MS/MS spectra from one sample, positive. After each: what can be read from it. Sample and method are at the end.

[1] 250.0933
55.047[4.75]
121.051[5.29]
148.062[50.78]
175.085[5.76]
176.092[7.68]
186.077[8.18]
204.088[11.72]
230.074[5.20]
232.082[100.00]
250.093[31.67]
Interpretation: C10H12N5O3+; most likely C10H11N5O3 as [M+H]+. No structure assigned. RT 1.1 min.
Structure candidates for C10H11N5O3 [M+H]+, most likely first: 0.08 O=C(O)C(=CCNc1ncnc2nc[nH]c12)CO (in silico) | 0.06 8,5'-Cyclo-2'-deoxyadenosine, Nc1ncnc2c1nc1n2C2CC(O)C(O2)C1O | 0.86 other
Peak assignments: 250.093 precursor | 232.082 C10H10N5O2+ (loss of H2O) | 204.088 C9H10N5O+ (loss of CH2O2) | 186.077 C9H8N5+ (loss of CH2O2 + H2O) | 176.092 C8H10N5+ (loss of C2H2O3) | 148.062 C6H6N5+ | 121.051 C5H5N4+

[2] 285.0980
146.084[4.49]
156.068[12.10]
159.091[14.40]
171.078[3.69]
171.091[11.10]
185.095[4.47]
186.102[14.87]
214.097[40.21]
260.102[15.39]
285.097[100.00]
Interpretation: No annotation. RT 1.1 min.

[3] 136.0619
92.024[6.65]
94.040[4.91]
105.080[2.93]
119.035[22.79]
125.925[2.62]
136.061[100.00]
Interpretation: Ion formula C5H6N5+; adduct and structure open. RT 1.0 min.
Peak assignments: 136.061 precursor | 119.035 C5H3N4+ (loss of NH3) | 94.040 C4H4N3+ (loss of CH2N2) | 92.024 C4H2N3+ (loss of CH4N2)

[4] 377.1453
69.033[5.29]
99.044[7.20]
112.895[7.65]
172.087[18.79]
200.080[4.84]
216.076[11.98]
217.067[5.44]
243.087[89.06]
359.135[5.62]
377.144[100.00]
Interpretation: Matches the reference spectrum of Riboflavin. Formula C17H20N4O6, ion [M+H]+, structure Cc1cc2nc3c(O)nc(=O)nc-3n(CC(O)C(O)C(O)CO)c2cc1C. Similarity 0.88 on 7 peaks. RT 1.5 min.
Peak assignments: 377.144 precursor | 359.135 C17H19N4O5+ (loss of H2O) | 243.087 C11H15O6+ | 216.076 C11H10N3O2+ | 172.087 C10H10N3+ | 99.044 C5H7O2+ | 69.033 C4H5O+

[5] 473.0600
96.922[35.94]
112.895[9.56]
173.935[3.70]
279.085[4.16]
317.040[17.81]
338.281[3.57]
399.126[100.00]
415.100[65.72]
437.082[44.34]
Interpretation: Unassigned. RT 1.2 min.

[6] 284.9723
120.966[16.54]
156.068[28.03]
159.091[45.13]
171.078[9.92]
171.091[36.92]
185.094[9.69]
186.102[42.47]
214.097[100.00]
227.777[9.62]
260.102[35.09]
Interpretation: Unassigned. RT 1.0 min.

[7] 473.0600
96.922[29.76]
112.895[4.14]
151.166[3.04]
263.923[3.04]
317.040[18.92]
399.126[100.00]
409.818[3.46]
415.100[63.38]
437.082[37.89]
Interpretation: Not annotated. RT 1.2 min.

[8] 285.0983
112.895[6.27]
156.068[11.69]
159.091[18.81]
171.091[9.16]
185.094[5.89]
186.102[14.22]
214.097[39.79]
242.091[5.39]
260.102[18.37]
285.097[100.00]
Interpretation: Unassigned. RT 1.3 min.

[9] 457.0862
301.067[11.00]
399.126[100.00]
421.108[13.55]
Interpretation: Unknown. RT 1.1 min.

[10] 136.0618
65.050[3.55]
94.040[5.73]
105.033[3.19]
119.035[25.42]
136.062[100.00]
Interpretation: Ion formula C5H6N5+; adduct and structure open. RT 1.1 min.
Peak assignments: 136.062 precursor | 119.035 C5H3N4+ (loss of NH3) | 94.040 C4H4N3+ (loss of CH2N2)

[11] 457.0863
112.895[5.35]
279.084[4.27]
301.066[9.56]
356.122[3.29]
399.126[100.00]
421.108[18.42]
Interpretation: Unassigned. RT 1.2 min.

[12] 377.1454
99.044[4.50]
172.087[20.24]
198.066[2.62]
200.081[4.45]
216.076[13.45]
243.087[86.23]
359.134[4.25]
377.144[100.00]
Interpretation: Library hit: Riboflavin; C17H20N4O6; [M+H]+; Cc1cc2nc3c(O)nc(=O)nc-3n(CC(O)C(O)C(O)CO)c2cc1C. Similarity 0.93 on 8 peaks. RT 1.2 min.
Peak assignments: 377.144 precursor | 359.134 C17H19N4O5+ (loss of H2O) | 216.076 C11H10N3O2+ | 200.081 C11H10N3O+ | 172.087 C10H10N3+ | 99.044 C5H7O2+

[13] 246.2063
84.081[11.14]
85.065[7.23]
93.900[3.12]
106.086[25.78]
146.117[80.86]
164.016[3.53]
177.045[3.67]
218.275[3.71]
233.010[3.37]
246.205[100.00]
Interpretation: C13H28NO3+; most likely C13H27NO3 as [M+H]+. No structure assigned. RT 1.3 min.
Structure candidates for C13H27NO3 [M+H]+, most likely first: 0.17 CC1(C)CC(O)CC(C)(C)N1CCOCCO (in silico) | 0.09 CC(C)(O)CON1C(C)(C)CC(O)CC1(C)C | 0.74 other
Peak assignments: 246.205 precursor | 146.117 C7H16NO2+ | 106.086 C4H12NO2+ | 85.065 C5H9O+ | 84.081 C5H10N+

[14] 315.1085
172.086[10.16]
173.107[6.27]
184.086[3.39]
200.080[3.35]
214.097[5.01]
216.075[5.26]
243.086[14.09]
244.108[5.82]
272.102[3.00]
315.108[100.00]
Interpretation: Unknown. RT 1.3 min.

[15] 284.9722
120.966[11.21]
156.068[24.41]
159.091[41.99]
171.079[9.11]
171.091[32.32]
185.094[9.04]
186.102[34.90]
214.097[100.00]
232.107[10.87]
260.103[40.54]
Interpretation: No confident match or formula. RT 1.2 min.

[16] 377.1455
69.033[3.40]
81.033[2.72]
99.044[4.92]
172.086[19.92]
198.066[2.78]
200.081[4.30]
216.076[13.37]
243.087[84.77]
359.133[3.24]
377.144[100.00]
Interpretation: [M+H]+, C17H20N4O6, Cc1cc2nc3c(O)nc(=O)nc-3n(CC(O)C(O)C(O)CO)c2cc1C, Riboflavin [level 2]. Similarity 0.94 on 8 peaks. RT 1.3 min.
Peak assignments: 377.144 precursor | 216.076 C11H10N3O2+ | 200.081 C11H10N3O+ | 172.086 C10H10N3+ | 99.044 C5H7O2+ | 81.033 C5H5O+ | 69.033 C4H5O+

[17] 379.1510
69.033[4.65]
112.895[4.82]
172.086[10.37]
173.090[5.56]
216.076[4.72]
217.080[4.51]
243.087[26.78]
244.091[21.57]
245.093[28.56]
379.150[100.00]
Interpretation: No annotation. RT 1.3 min.

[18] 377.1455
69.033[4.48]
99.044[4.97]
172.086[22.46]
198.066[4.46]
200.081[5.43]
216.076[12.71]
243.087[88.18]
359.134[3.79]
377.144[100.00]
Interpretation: Putatively Riboflavin (C17H20N4O6, [M+H]+): Cc1cc2nc3c(O)nc(=O)nc-3n(CC(O)C(O)C(O)CO)c2cc1C. RT 1.0 min.
Peak assignments: 377.144 precursor | 359.134 C17H19N4O5+ (loss of H2O) | 216.076 C11H10N3O2+ | 200.081 C11H10N3O+ | 198.066 C11H8N3O+ | 172.086 C10H10N3+ | 99.044 C5H7O2+ | 69.033 C4H5O+

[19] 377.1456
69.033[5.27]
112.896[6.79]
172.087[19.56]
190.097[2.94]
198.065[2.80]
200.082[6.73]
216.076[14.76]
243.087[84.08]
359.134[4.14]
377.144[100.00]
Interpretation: Riboflavin, Cc1cc2nc3c(=O)[nH]c(=O)nc-3n(CC(O)C(O)C(O)CO)c2cc1C; C17H20N4O6, [M+H]+. No standard was run. Class: Pteridines and derivatives. RT 1.4 min.
Structure candidates for C17H20N4O6 [M+H]+, most likely first: 0.92 Riboflavin, Cc1cc2nc3c(=O)[nH]c(=O)nc-3n(CC(O)C(O)C(O)CO)c2cc1C | 0.08 other
Peak assignments: 377.144 precursor | 216.076 C11H10N3O2+ | 200.082 C11H10N3O+ | 172.087 C10H10N3+ | 69.033 C4H5O+

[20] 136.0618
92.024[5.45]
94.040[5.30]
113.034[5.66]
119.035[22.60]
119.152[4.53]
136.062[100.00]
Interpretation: Ion formula C5H6N5+; adduct and structure open. Class: Imidazopyrimidines. RT 1.4 min.
Peak assignments: 136.062 precursor | 119.035 C5H3N4+ (loss of NH3) | 94.040 C4H4N3+ (loss of CH2N2) | 92.024 C4H2N3+ (loss of CH4N2)

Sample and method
Acquired on: Thermo Fusion
Run type: standard
Method: positive ion mode
Material: metabolite standards
Dataset: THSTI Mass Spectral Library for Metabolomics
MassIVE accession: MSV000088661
